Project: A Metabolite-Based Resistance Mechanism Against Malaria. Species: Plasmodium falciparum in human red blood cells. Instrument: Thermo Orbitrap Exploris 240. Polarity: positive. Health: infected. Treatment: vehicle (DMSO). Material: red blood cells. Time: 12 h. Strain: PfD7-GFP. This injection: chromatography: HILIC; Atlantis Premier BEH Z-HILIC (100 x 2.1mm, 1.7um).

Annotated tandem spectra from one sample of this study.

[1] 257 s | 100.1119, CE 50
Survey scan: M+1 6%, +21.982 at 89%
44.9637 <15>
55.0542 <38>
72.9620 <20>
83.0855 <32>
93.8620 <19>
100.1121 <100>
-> Composition C6H14N+; not identified further. Likely class: Organonitrogen compounds. Confidence 1.00.
Peaks:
  55.0542 C4H7+ (C2H7N lost)
  83.0855 C6H11+ (NH3 lost)
  100.1121 precursor

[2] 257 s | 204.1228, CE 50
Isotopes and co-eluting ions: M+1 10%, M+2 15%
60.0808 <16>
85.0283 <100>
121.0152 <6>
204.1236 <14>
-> Composition C9H18NO4+; not identified further. Confidence 1.00.
Peaks:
  60.0808 C3H10N+
  85.0283 C4H5O2+
  204.1236 precursor

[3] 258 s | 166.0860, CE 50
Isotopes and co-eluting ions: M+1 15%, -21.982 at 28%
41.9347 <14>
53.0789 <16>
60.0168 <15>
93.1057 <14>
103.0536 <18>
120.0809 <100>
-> Ion C9H12NO2+, likely [M+H]+ of C9H11NO2; structure open. Confidence 0.97.
Peaks:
  103.0536 C8H7+ (CH5NO2 lost)
  120.0809 C8H10N+ (CH2O2 lost)
Candidates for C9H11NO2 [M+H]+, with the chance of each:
  Phenylalanine, NC(Cc1ccccc1)C(=O)O: 0.37
  not listed: 0.63

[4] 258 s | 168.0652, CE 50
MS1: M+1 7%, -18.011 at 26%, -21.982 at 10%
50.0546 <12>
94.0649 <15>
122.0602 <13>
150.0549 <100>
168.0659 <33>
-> Ion C8H10NO3+, likely [M+H]+ of C8H9NO3; structure open. Confidence 0.99.
Peaks:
  94.0649 C6H8N+ (C2H2O3 lost)
  122.0602 C7H8NO+ (CH2O2 lost)
  150.0549 C8H8NO2+ (H2O lost)
  168.0659 precursor
Candidates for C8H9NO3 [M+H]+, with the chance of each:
  Pyridoxal, Cc1ncc(CO)c(C=O)c1O: 0.15
  not listed: 0.85

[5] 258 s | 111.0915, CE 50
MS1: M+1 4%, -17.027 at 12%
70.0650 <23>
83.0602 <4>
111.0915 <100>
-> Composition C6H11N2+; not identified further. Confidence 1.00.
Peaks:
  70.0650 C4H8N+ (C2H3N lost)
  83.0602 C4H7N2+ (C2H4 lost)
  111.0915 precursor

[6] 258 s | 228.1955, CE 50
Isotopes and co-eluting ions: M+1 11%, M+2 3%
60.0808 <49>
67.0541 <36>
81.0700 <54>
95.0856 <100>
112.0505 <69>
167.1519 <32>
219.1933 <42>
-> Composition C13H26NO2+; not identified further. Confidence 0.98.
Peaks:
  60.0808 C3H10N+
  67.0541 C5H7+
  81.0700 C6H9+
  95.0856 C7H11+

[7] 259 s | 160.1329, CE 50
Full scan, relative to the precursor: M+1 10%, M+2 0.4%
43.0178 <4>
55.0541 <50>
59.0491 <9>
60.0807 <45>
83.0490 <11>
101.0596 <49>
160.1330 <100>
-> Composition C8H18NO2+; not identified further. Confidence 1.00.
Peaks:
  43.0178 C2H3O+
  55.0541 C4H7+
  59.0491 C3H7O+
  60.0807 C3H10N+
  83.0490 C5H7O+ (C3H11NO lost)
  101.0596 C5H9O2+ (C3H9N lost)
  160.1330 precursor

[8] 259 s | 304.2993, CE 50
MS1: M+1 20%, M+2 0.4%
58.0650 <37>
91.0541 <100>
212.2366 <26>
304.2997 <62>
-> [M]+ of C21H38N: Benzododecinium, CCCCCCCCCCCC[N+](C)(C)Cc1ccccc1, or an isomer much like it. Likely class: Benzene and substituted derivatives. Confidence 0.97.
Peaks:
  58.0650 C3H8N+
  91.0541 C7H7+
  212.2366 C14H30N+ (C7H8 lost)
  304.2997 precursor
Candidates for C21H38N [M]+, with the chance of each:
  Benzododecinium, CCCCCCCCCCCC[N+](C)(C)Cc1ccccc1: 0.97
  not listed: 0.03

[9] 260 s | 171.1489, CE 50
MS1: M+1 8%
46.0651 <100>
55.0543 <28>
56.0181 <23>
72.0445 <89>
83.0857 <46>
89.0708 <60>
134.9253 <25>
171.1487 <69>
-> Best structure, with high confidence: 3-Cyclohexyl-1,1-dimethylurea, CN(C)C(=O)NC1CCCCC1 (C9H18N2O, [M+H]+). Likely class: Organic carbonic acids and derivatives. Confidence 0.92.
Peaks:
  46.0651 C2H8N+
  55.0543 C4H7+
  72.0445 C3H6NO+ (C6H13N lost)
  83.0857 C6H11+ (C3H8N2O lost)
  89.0708 C3H9N2O+ (C6H10 lost)
  171.1487 precursor
Candidates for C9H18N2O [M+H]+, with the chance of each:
  3-Cyclohexyl-1,1-dimethylurea, CN(C)C(=O)NC1CCCCC1: 0.92
  not listed: 0.08

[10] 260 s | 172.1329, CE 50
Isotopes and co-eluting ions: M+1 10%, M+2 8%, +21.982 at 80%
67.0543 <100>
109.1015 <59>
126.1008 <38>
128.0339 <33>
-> Composition C9H18NO2+; not identified further. Likely class: Carboxylic acids and derivatives. Confidence 1.00.
Peaks:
  67.0543 C5H7+
  109.1015 C8H13+ (CH5NO2 lost)

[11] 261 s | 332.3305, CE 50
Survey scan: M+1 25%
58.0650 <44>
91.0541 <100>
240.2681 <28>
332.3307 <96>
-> [M]+ of C23H42N: Benzyl-dimethyl-tetradecylammonium, CCCCCCCCCCCCCC[N+](C)(C)Cc1ccccc1, or an isomer much like it. Likely class: Benzene and substituted derivatives. Confidence 0.97.
Peaks:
  58.0650 C3H8N+
  91.0541 C7H7+
  240.2681 C16H34N+ (C7H8 lost)
  332.3307 precursor
Candidates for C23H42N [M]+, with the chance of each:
  Benzyl-dimethyl-tetradecylammonium, CCCCCCCCCCCCCC[N+](C)(C)Cc1ccccc1: 0.97
  not listed: 0.03

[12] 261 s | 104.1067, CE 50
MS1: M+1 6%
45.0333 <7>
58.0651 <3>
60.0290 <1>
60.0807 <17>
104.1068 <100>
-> Composition C5H14NO+; not identified further. Likely class: Organonitrogen compounds. Confidence 1.00.
Peaks:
  45.0333 C2H5O+ (C3H9N lost)
  58.0651 C3H8N+ (C2H6O lost)
  60.0807 C3H10N+ (C2H4O lost)
  104.1068 precursor
